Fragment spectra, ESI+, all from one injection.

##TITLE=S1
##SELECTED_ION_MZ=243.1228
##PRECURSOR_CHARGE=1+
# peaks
- 95.0860: 38 C7H11+
- 97.0653: 100 C6H9O+
- 101.0602: 18 C5H9O2+
- 109.0652: 32 C7H9O+
- 109.1017: 31 C8H13+
- 111.0445: 17 C6H7O2+
- 113.0602: 25 C6H9O2+
- 115.0757: 35 C6H11O2+
- 119.0858: 17 C9H11+
- 121.1015: 23
- 123.0808: 37
- 125.0600: 18 C7H9O2+
- 137.0963: 47
- 139.0751: 21 C8H11O2+
- 165.0912: 28 C10H13O2+ (C2H6O3 lost)
- 178.9602: 24
- 179.1068: 38 C11H15O2+ (CH2O2 + H2O lost)
- 243.1201: 24
Result: The ion is C12H19O5+. Retention time: 378 s.

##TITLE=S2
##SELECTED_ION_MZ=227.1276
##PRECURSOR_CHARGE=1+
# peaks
- 81.0705: 17 C6H9+
- 95.0860: 30 C7H11+
- 107.0860: 22 C8H11+
- 109.0652: 43 C7H9O+
- 109.1016: 25 C8H13+
- 121.1014: 50
- 123.0807: 100
- 123.1170: 19
- 135.0806: 16 C9H11O+ (C3H8O3 lost)
- 135.1169: 15 C10H15+ (C2H4O4 lost)
- 149.0962: 33 C10H13O+ (C2H6O3 lost)
- 151.1481: 21
- 163.1120: 21 C11H15O+ (CH2O2 + H2O lost)
- 167.1067: 17 C10H15O2+ (C2H4O2 lost)
- 169.0860: 62 C9H13O3+ (C3H6O lost)
- 191.1068: 23 C12H15O2+ (2 H2O lost)
- 191.1795: 21
- 227.1275: 20 C12H19O4+ precursor
Result: Likely formula C12H18O4 ([M+H]+, ion C12H19O4+). Retention time: 379 s.

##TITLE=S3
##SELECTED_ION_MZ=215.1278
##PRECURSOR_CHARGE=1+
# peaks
- 79.0548: 4 C6H7+
- 81.0706: 6 C6H9+
- 95.0861: 30 C7H11+
- 97.0653: 74 C6H9O+
- 99.0446: 12 C5H7O2+
- 101.0602: 5 C5H9O2+
- 109.0651: 10 C7H9O+
- 109.1015: 16 C8H13+
- 111.0810: 5 C7H11O+
- 115.0755: 4 C6H11O2+
- 119.0862: 5 C9H11+ (C2H8O4 lost)
- 121.1015: 14
- 123.0807: 100
- 137.0964: 13
- 151.1483: 4
- 179.1068: 6 C11H15O2+ (2 H2O lost)
- 181.1222: 4
- 215.1267: 16 C11H19O4+ precursor
Result: Likely formula C11H18O4 ([M+H]+, ion C11H19O4+). Retention time: 380 s.

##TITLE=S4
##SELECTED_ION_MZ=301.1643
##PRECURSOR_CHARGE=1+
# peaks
- 93.0704: 12 C7H9+
- 95.0860: 31 C7H11+
- 97.0653: 100 C6H9O+
- 99.0445: 36 C5H7O2+
- 101.0602: 52 C5H9O2+
- 107.0860: 13 C8H11+
- 109.0652: 29 C7H9O+
- 109.1015: 17 C8H13+
- 111.0445: 14 C6H7O2+
- 111.0808: 20 C7H11O+
- 113.0601: 33 C6H9O2+
- 115.0758: 29 C6H11O2+
- 119.0858: 13 C9H11+
- 121.1015: 16
- 123.0807: 45
- 125.0601: 16 C7H9O2+
- 137.0964: 30
- 169.0857: 13 C9H13O3+
Result: The ion is C15H25O6+. Retention time: 381 s.

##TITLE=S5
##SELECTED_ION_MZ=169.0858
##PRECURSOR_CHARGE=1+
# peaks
- 79.0549: 6 C6H7+ (C3H6O3 lost)
- 81.0705: 31 C6H9+ (C3H4O3 lost)
- 85.0653: 2
- 95.0860: 4 C7H11+ (C2H2O3 lost)
- 99.0809: 4 C6H11O+ (C3H2O2 lost)
- 109.0652: 100 C7H9O+ (C2H4O2 lost)
- 109.1014: 3
- 111.0444: 31 C6H7O2+ (C3H6O lost)
- 123.0807: 46
- 123.1169: 3
- 127.0755: 15 C7H11O2+ (C2H2O lost)
- 141.0910: 3
- 151.0754: 7 C9H11O2+ (H2O lost)
- 151.1117: 2
- 169.0859: 22 C9H13O3+ precursor
Result: The ion is C9H13O3+. Retention time: 381 s.

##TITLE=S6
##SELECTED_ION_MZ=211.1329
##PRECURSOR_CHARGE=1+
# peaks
- 107.0859: 22 C8H11+
- 109.0651: 26 C7H9O+
- 109.1015: 33 C8H13+
- 111.0808: 21 C7H11O+
- 119.0858: 16 C9H11+ (C3H8O3 lost)
- 123.0807: 38
- 123.1170: 20
- 128.9510: 21
- 135.0805: 16 C9H11O+ (C3H8O2 lost)
- 146.9740: 18
- 147.1168: 31 C11H15+ (CH2O2 + H2O lost)
- 151.1118: 100 C10H15O+ (C2H4O2 lost)
- 153.0911: 16 C9H13O2+ (C3H6O lost)
- 165.0911: 16 C10H13O2+ (C2H6O lost)
- 169.9898: 18
- 175.1120: 18 C12H15O+ (2 H2O lost)
- 193.1224: 32 C12H17O2+ (H2O lost)
- 211.1326: 18 C12H19O3+ precursor
Result: The ion is C12H19O3+. Retention time: 382 s.

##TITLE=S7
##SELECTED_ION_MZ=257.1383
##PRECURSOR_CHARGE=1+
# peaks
- 95.0859: 66 C7H11+
- 97.0653: 100 C6H9O+
- 101.0602: 67 C5H9O2+
- 109.0651: 54 C7H9O+
- 109.1017: 72 C8H13+
- 111.0444: 44 C6H7O2+
- 111.0808: 74 C7H11O+
- 113.0601: 71 C6H9O2+
- 115.0759: 44 C6H11O2+
- 121.1017: 51
- 123.0806: 82
- 123.1171: 39
- 137.0962: 61
- 138.0995: 50
- 181.0862: 45 C10H13O3+ (C3H8O2 lost)
- 193.1223: 55 C12H17O2+ (CH2O2 + H2O lost)
- 221.1177: 53 C13H17O3+ (2 H2O lost)
- 239.1270: 40
Result: Likely formula C13H20O5 ([M+H]+, ion C13H21O5+). Retention time: 383 s.

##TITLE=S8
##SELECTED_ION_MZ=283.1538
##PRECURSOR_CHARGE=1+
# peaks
- 95.0860: 25 C7H11+
- 97.0653: 29 C6H9O+
- 109.0652: 17 C7H9O+
- 109.1016: 21 C8H13+
- 111.0446: 12 C6H7O2+
- 111.0807: 13 C7H11O+
- 113.0601: 13 C6H9O2+
- 115.0759: 15 C6H11O2+
- 121.1015: 14
- 123.0807: 100
- 125.0602: 10 C7H9O2+
- 137.0963: 23
- 139.0751: 12 C8H11O2+
- 169.0862: 16 C9H13O3+
- 179.1068: 11 C11H15O2+
- 209.0785: 16
- 225.1117: 12
- 283.1523: 22 C15H23O5+ precursor
Result: Likely formula C15H22O5 ([M+H]+, ion C15H23O5+). Retention time: 383 s.
Structure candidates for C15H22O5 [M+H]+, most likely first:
artemisinin, CC1CCC2C(C)C(=O)OC3OC4(C)CCC1C32OO4 (0.35)
CC(C=CC1(O)C2(C)COC1(C)CC(O)C2)=CC(=O)O (0.09)
CC1CCC23OOC(C)(O2)C2OC3(C1)C(C)C(=O)C2C (0.05)
none of these (0.51)

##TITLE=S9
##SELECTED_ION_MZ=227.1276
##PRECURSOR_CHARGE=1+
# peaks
- 95.0861: 29 C7H11+
- 107.0859: 21 C8H11+
- 109.0652: 45 C7H9O+
- 109.1016: 26 C8H13+
- 113.0601: 16 C6H9O2+
- 121.1014: 55
- 123.0807: 100
- 123.1170: 22
- 135.0806: 17 C9H11O+ (C3H8O3 lost)
- 135.1168: 17 C10H15+ (C2H4O4 lost)
- 149.0962: 37 C10H13O+ (C2H6O3 lost)
- 151.1483: 23
- 163.1117: 22 C11H15O+ (CH2O2 + H2O lost)
- 167.1068: 18 C10H15O2+ (C2H4O2 lost)
- 169.0860: 63 C9H13O3+ (C3H6O lost)
- 191.1068: 20 C12H15O2+ (2 H2O lost)
- 191.1794: 22
- 227.1275: 21 C12H19O4+ precursor
Result: Likely formula C12H18O4 ([M+H]+, ion C12H19O4+). Retention time: 385 s.

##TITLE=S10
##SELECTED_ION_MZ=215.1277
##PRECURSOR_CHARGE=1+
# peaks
- 81.0705: 4 C6H9+
- 95.0861: 29 C7H11+
- 97.0653: 72 C6H9O+
- 99.0445: 10 C5H7O2+
- 109.0652: 8 C7H9O+
- 109.1015: 15 C8H13+
- 111.0808: 5 C7H11O+
- 119.0855: 4 C9H11+ (C2H8O4 lost)
- 121.1014: 11
- 123.0807: 100
- 137.0961: 13
- 139.0755: 4 C8H11O2+ (C3H8O2 lost)
- 151.1117: 4
- 151.1481: 5
- 155.1070: 4 C9H15O2+ (C2H4O2 lost)
- 169.0861: 4 C9H13O3+ (C2H6O lost)
- 179.1069: 5 C11H15O2+ (2 H2O lost)
- 215.1266: 15 C11H19O4+ precursor
Result: The ion is C11H19O4+. Retention time: 386 s.

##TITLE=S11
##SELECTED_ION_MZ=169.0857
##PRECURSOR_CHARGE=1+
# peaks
- 79.0549: 7 C6H7+ (C3H6O3 lost)
- 81.0705: 34 C6H9+ (C3H4O3 lost)
- 85.0654: 3
- 95.0860: 5 C7H11+ (C2H2O3 lost)
- 99.0809: 5 C6H11O+ (C3H2O2 lost)
- 109.0652: 100 C7H9O+ (C2H4O2 lost)
- 109.1015: 4
- 111.0444: 31 C6H7O2+ (C3H6O lost)
- 113.0600: 2
- 123.0807: 48
- 123.1167: 3
- 127.0755: 16 C7H11O2+ (C2H2O lost)
- 141.0910: 3
- 151.0754: 7 C9H11O2+ (H2O lost)
- 169.0860: 23 C9H13O3+ precursor
Result: The ion is C9H13O3+. Retention time: 387 s.

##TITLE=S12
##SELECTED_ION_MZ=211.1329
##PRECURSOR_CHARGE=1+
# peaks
- 95.0860: 16 C7H11+
- 107.0859: 23 C8H11+
- 109.0652: 26 C7H9O+
- 109.1016: 28 C8H13+
- 111.0808: 22 C7H11O+
- 119.0857: 17 C9H11+ (C3H8O3 lost)
- 123.0806: 35
- 123.1171: 23
- 128.9509: 21
- 146.9741: 17
- 147.1169: 29 C11H15+ (CH2O2 + H2O lost)
- 151.1118: 100 C10H15O+ (C2H4O2 lost)
- 153.0910: 17 C9H13O2+ (C3H6O lost)
- 165.0911: 18 C10H13O2+ (C2H6O lost)
- 169.9898: 17
- 175.1118: 19 C12H15O+ (2 H2O lost)
- 193.1225: 36 C12H17O2+ (H2O lost)
- 211.1325: 19 C12H19O3+ precursor
Result: The ion is C12H19O3+. Retention time: 387 s.

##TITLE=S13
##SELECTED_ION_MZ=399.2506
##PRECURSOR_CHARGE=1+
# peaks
- 83.0861: 22 C6H11+
- 97.0652: 4
- 98.9846: 15 H4O4P+
- 101.0965: 24 C6H13O+ from *CCOCCCC
- 123.0417: 2
- 123.0806: 3
- 125.0000: 5 C2H6O4P+
- 143.0104: 17 C2H8O5P+
- 199.0730: 100 C6H16O5P+
- 225.0892: 2 C8H18O5P+
- 243.0993: 3 C8H20O6P+
- 299.1617: 46
- 399.2506: 9 C18H40O7P+ precursor
Result: Tri(butoxyethyl)phosphate, C18H39O7P, [M+H]+, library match (level 2). SMILES CCCCOCCOP(=O)(OCCOCCCC)OCCOCCCC Regioisomers cannot be ruled out by MS2. Retention time: 388 s.

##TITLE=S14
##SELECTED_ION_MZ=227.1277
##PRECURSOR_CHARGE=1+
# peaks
- 81.0705: 14 C6H9+
- 95.0860: 26 C7H11+
- 107.0859: 21 C8H11+
- 109.0651: 41 C7H9O+
- 109.1015: 23 C8H13+
- 113.0601: 16 C6H9O2+
- 121.1014: 53
- 123.0807: 100
- 123.1170: 24
- 135.1170: 15 C10H15+ (C2H4O4 lost)
- 149.0962: 30 C10H13O+ (C2H6O3 lost)
- 151.1482: 20
- 163.1118: 20 C11H15O+ (CH2O2 + H2O lost)
- 167.1068: 18 C10H15O2+ (C2H4O2 lost)
- 169.0860: 65 C9H13O3+ (C3H6O lost)
- 191.1066: 19 C12H15O2+ (2 H2O lost)
- 191.1794: 20
- 227.1274: 21 C12H19O4+ precursor
Result: Likely formula C12H18O4 ([M+H]+, ion C12H19O4+). Retention time: 390 s.

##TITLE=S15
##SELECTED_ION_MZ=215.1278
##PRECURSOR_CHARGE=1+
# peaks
- 81.0706: 5 C6H9+
- 95.0861: 33 C7H11+
- 97.0653: 78 C6H9O+
- 99.0444: 11 C5H7O2+
- 101.0602: 4 C5H9O2+
- 109.0652: 9 C7H9O+
- 109.1016: 20 C8H13+
- 111.0807: 6 C7H11O+
- 119.0859: 4
- 121.0289: 5
- 121.1013: 13
- 123.0807: 100
- 137.0963: 13
- 151.1482: 6
- 155.1068: 5 C9H15O2+ (C2H4O2 lost)
- 179.1068: 7 C11H15O2+ (2 H2O lost)
- 193.0005: 4
- 215.1262: 18 C11H19O4+ precursor
Result: The ion is C11H19O4+. Retention time: 392 s.

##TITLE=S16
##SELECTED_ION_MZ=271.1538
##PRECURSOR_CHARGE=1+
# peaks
- 81.0706: 51 C6H9+
- 83.0860: 28 C6H11+
- 93.0704: 29 C7H9+
- 95.0860: 84 C7H11+
- 97.0653: 88 C6H9O+
- 99.0445: 42 C5H7O2+
- 101.0601: 59 C5H9O2+
- 107.0858: 32 C8H11+
- 109.1015: 84 C8H13+
- 111.0809: 57 C7H11O+
- 113.0600: 82 C6H9O2+
- 121.1013: 47
- 123.0807: 100
- 123.1171: 29
- 137.0961: 52
- 149.1329: 31 C11H17+
- 153.0915: 31 C9H13O2+
- 197.0784: 31
Result: Tentative composition C14H23O5+. Retention time: 392 s.

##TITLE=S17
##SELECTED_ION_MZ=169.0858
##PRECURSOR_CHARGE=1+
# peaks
- 79.0549: 7 C6H7+ (C3H6O3 lost)
- 81.0705: 34 C6H9+ (C3H4O3 lost)
- 85.0654: 3
- 95.0860: 4 C7H11+ (C2H2O3 lost)
- 99.0809: 4 C6H11O+ (C3H2O2 lost)
- 109.0651: 100 C7H9O+ (C2H4O2 lost)
- 109.1015: 4
- 111.0444: 32 C6H7O2+ (C3H6O lost)
- 113.0600: 2
- 123.0806: 47
- 123.1169: 4
- 127.0755: 15 C7H11O2+ (C2H2O lost)
- 141.0910: 4
- 151.0754: 7 C9H11O2+ (H2O lost)
- 169.0859: 24 C9H13O3+ precursor
Result: The ion is C9H13O3+. Retention time: 392 s.

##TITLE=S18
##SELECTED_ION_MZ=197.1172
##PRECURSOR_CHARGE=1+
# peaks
- 81.0705: 12 C6H9+
- 93.0705: 11 C7H9+
- 95.0861: 61 C7H11+
- 97.0653: 27 C6H9O+
- 109.1016: 47 C8H13+ (C3H4O3 lost)
- 111.0808: 11 C7H11O+ (C4H6O2 lost)
- 113.9641: 52
- 114.9659: 20
- 119.0857: 19 C9H11+ (C2H6O3 lost)
- 121.1015: 47
- 123.0807: 100
- 131.9746: 11
- 133.1012: 12 C10H13+ (CH2O2 + H2O lost)
- 137.0962: 82
- 139.0754: 49 C8H11O2+ (C3H6O lost)
- 139.1118: 15 C9H15O+ (C2H2O2 lost)
- 155.9744: 18
- 179.1068: 23 C11H15O2+ (H2O lost)
Result: The ion is C11H17O3+. Retention time: 392 s.

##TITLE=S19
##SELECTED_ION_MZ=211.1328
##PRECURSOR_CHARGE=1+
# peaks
- 95.0861: 16 C7H11+
- 107.0859: 24 C8H11+
- 109.0652: 26 C7H9O+
- 109.1016: 31 C8H13+
- 111.0808: 24 C7H11O+
- 119.0857: 21 C9H11+ (C3H8O3 lost)
- 123.0807: 40
- 123.1171: 25
- 135.0806: 17 C9H11O+ (C3H8O2 lost)
- 146.9740: 19
- 147.1169: 31 C11H15+ (CH2O2 + H2O lost)
- 151.1118: 100 C10H15O+ (C2H4O2 lost)
- 153.0912: 18 C9H13O2+ (C3H6O lost)
- 165.0911: 18 C10H13O2+ (C2H6O lost)
- 169.9901: 17
- 175.1118: 21 C12H15O+ (2 H2O lost)
- 193.1224: 41 C12H17O2+ (H2O lost)
- 211.1325: 20 C12H19O3+ precursor
Result: The ion is C12H19O3+. Retention time: 393 s.

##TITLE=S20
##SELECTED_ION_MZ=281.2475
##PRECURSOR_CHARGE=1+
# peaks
- 81.0706: 65 C6H9+
- 83.0862: 91 C6H11+
- 95.0861: 83 C7H11+
- 97.1017: 100 C7H13+
- 107.0860: 45 C8H11+
- 109.1016: 78 C8H13+
- 111.1173: 44 C8H15+
- 119.0858: 40 C9H11+
- 121.1015: 49
- 123.0808: 75
- 123.1171: 47
- 133.1013: 47 C10H13+
- 135.1168: 32 C10H15+
- 137.0962: 36
- 147.1171: 52 C11H15+
- 161.1326: 49
- 245.2263: 92 C18H29+ (2 H2O lost)
- 263.2369: 59
Result: [M+H]+ of C18H32O2. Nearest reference: FA 18:2; the fit is partial. Double-bond position and branching are not determined. Retention time: 393 s.

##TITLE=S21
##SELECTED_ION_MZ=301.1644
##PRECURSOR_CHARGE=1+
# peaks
- 81.0704: 15 C6H9+
- 95.0497: 13 C6H7O+
- 95.0859: 27 C7H11+
- 97.0653: 100 C6H9O+
- 99.0446: 37 C5H7O2+
- 101.0602: 40 C5H9O2+
- 107.0859: 14 C8H11+
- 109.0651: 23 C7H9O+
- 109.1017: 20 C8H13+
- 111.0444: 15 C6H7O2+
- 111.0808: 22 C7H11O+
- 113.0600: 26 C6H9O2+
- 115.0757: 27 C6H11O2+
- 121.1019: 19
- 123.0808: 33
- 127.0754: 14 C7H11O2+
- 137.0958: 22
- 139.0752: 17 C8H11O2+
Result: The ion is C15H25O6+. Retention time: 394 s.

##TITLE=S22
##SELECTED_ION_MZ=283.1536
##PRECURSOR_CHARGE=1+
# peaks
- 95.0861: 24 C7H11+
- 97.0653: 29 C6H9O+
- 107.0859: 10 C8H11+
- 109.0653: 18 C7H9O+
- 109.1015: 23 C8H13+
- 111.0443: 13 C6H7O2+
- 111.0808: 13 C7H11O+
- 113.0598: 13 C6H9O2+
- 115.0757: 13 C6H11O2+
- 121.1015: 12
- 123.0807: 100
- 137.0961: 20
- 139.0754: 13 C8H11O2+
- 169.0862: 10 C9H13O3+
- 177.1269: 11
- 209.0787: 19
- 225.1117: 10
- 283.1528: 20 C15H23O5+ precursor
Result: Likely formula C15H22O5 ([M+H]+, ion C15H23O5+). Retention time: 396 s.
Structure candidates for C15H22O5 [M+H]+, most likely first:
artemisinin, CC1CCC2C(C)C(=O)OC3OC4(C)CCC1C32OO4 (0.35)
CC(C=CC1(O)C2(C)COC1(C)CC(O)C2)=CC(=O)O (0.09)
CC1CCC23OOC(C)(O2)C2OC3(C1)C(C)C(=O)C2C (0.05)
none of these (0.51)

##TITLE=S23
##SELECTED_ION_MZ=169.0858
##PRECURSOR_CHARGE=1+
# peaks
- 79.0549: 6 C6H7+ (C3H6O3 lost)
- 81.0705: 34 C6H9+ (C3H4O3 lost)
- 85.0654: 3
- 95.0861: 5 C7H11+ (C2H2O3 lost)
- 99.0809: 5 C6H11O+ (C3H2O2 lost)
- 109.0652: 100 C7H9O+ (C2H4O2 lost)
- 109.1016: 3
- 111.0444: 32 C6H7O2+ (C3H6O lost)
- 113.0601: 2
- 123.0807: 47
- 123.1170: 4
- 127.0756: 16 C7H11O2+ (C2H2O lost)
- 141.0910: 5 C8H13O2+ (CO lost)
- 151.0754: 7 C9H11O2+ (H2O lost)
- 151.1117: 2
- 169.0860: 24 C9H13O3+ precursor
Result: The ion is C9H13O3+. Retention time: 397 s.

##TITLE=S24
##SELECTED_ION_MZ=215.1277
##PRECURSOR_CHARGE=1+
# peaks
- 81.0706: 5 C6H9+
- 95.0861: 30 C7H11+
- 97.0653: 74 C6H9O+
- 99.0446: 13 C5H7O2+
- 101.0602: 4 C5H9O2+
- 109.0652: 8 C7H9O+
- 109.1016: 16 C8H13+
- 111.0810: 5 C7H11O+
- 115.0758: 4 C6H11O2+
- 119.0858: 4
- 121.1015: 16
- 123.0807: 100
- 137.0962: 13
- 139.0754: 5 C8H11O2+ (C3H8O2 lost)
- 151.1121: 4 C10H15O+ (CH2O2 + H2O lost)
- 155.1063: 5 C9H15O2+ (C2H4O2 lost)
- 179.1064: 6 C11H15O2+ (2 H2O lost)
- 215.1261: 19 C11H19O4+ precursor
Result: The ion is C11H19O4+. Retention time: 397 s.

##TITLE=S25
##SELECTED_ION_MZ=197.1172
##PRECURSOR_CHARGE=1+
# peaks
- 81.0705: 12 C6H9+
- 95.0861: 60 C7H11+
- 97.0653: 25 C6H9O+
- 109.1016: 43 C8H13+ (C3H4O3 lost)
- 111.0809: 12 C7H11O+ (C4H6O2 lost)
- 113.9640: 45
- 114.9655: 19
- 119.0857: 18 C9H11+ (C2H6O3 lost)
- 121.1014: 50
- 123.0807: 100
- 131.9743: 15
- 133.1014: 11 C10H13+ (CH2O2 + H2O lost)
- 137.0962: 88
- 139.0754: 54 C8H11O2+ (C3H6O lost)
- 139.1118: 15 C9H15O+ (C2H2O2 lost)
- 155.9745: 16
- 161.0963: 12 C11H13O+ (2 H2O lost)
- 179.1069: 24 C11H15O2+ (H2O lost)
Result: The ion is C11H17O3+. Retention time: 398 s.

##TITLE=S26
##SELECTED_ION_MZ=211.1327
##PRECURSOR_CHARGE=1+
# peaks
- 95.0861: 15 C7H11+
- 107.0859: 24 C8H11+
- 109.0651: 26 C7H9O+
- 109.1015: 30 C8H13+
- 111.0808: 22 C7H11O+
- 119.0858: 17 C9H11+ (C3H8O3 lost)
- 123.0807: 40
- 123.1171: 20
- 135.0806: 19 C9H11O+ (C3H8O2 lost)
- 137.0962: 16
- 147.1169: 31 C11H15+ (CH2O2 + H2O lost)
- 151.1118: 100 C10H15O+ (C2H4O2 lost)
- 153.0912: 17 C9H13O2+ (C3H6O lost)
- 165.0912: 15 C10H13O2+ (C2H6O lost)
- 169.9899: 15
- 175.1118: 20 C12H15O+ (2 H2O lost)
- 193.1225: 39 C12H17O2+ (H2O lost)
- 211.1325: 18 C12H19O3+ precursor
Result: The ion is C12H19O3+. Retention time: 399 s.

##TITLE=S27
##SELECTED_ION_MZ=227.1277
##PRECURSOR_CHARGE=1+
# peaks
- 81.0705: 14 C6H9+
- 95.0861: 27 C7H11+
- 107.0859: 21 C8H11+
- 109.0652: 43 C7H9O+
- 109.1016: 25 C8H13+
- 121.1015: 51
- 123.0807: 100
- 123.1171: 20
- 135.0806: 16 C9H11O+ (C3H8O3 lost)
- 135.1170: 15 C10H15+ (C2H4O4 lost)
- 149.0962: 29 C10H13O+ (C2H6O3 lost)
- 151.1482: 22
- 163.1118: 22 C11H15O+ (CH2O2 + H2O lost)
- 167.1070: 15 C10H15O2+ (C2H4O2 lost)
- 169.0860: 64 C9H13O3+ (C3H6O lost)
- 191.1068: 24 C12H15O2+ (2 H2O lost)
- 191.1797: 22
- 227.1275: 19 C12H19O4+ precursor
Result: Likely formula C12H18O4 ([M+H]+, ion C12H19O4+). Retention time: 400 s.

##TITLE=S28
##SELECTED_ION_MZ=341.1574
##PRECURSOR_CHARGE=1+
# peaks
- 95.0860: 28 C7H11+
- 97.0653: 46 C6H9O+
- 99.0446: 15 C5H7O2+
- 101.0601: 15 C5H9O2+
- 109.0652: 19 C7H9O+
- 109.1017: 23 C8H13+
- 111.0810: 14 C7H11O+
- 113.0601: 18 C6H9O2+
- 115.0758: 14 C6H11O2+
- 121.1016: 19
- 123.0417: 26
- 123.0808: 47
- 137.0574: 27
- 137.0961: 21
- 183.0629: 22 C7H12NaO4+
- 209.0786: 40 C9H14NaO4+
- 211.0945: 20 C9H16NaO4+
- 341.1571: 100 C15H26NaO7+ precursor
Result: The ion is C15H26NaO7+. Another ion of the same compound would help confirm this. Retention time: 402 s.

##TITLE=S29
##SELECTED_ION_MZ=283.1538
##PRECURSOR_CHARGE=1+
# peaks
- 81.0704: 10 C6H9+
- 95.0860: 28 C7H11+
- 97.0653: 28 C6H9O+
- 107.0858: 12 C8H11+
- 109.0652: 18 C7H9O+
- 109.1015: 19 C8H13+
- 111.0809: 16 C7H11O+
- 113.0601: 13 C6H9O2+
- 115.0757: 14 C6H11O2+
- 121.1017: 14
- 123.0807: 100
- 137.0963: 19
- 139.0753: 13 C8H11O2+
- 159.1173: 12 C12H15+
- 179.1068: 10 C11H15O2+
- 209.0788: 17
- 225.1122: 11 C12H17O4+ (C3H6O lost)
- 283.1523: 21 C15H23O5+ precursor
Result: Likely formula C15H22O5 ([M+H]+, ion C15H23O5+). Retention time: 402 s.
Structure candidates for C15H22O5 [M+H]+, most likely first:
artemisinin, CC1CCC2C(C)C(=O)OC3OC4(C)CCC1C32OO4 (0.35)
CC(C=CC1(O)C2(C)COC1(C)CC(O)C2)=CC(=O)O (0.09)
CC1CCC23OOC(C)(O2)C2OC3(C1)C(C)C(=O)C2C (0.05)
none of these (0.51)

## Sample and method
Acquired on: Q Exactive
Run details: run type: blank; method: C18 reverse phase, ESI positive, Q Exactive, microflow
Dataset: 09182020 Mouse diet study microflow
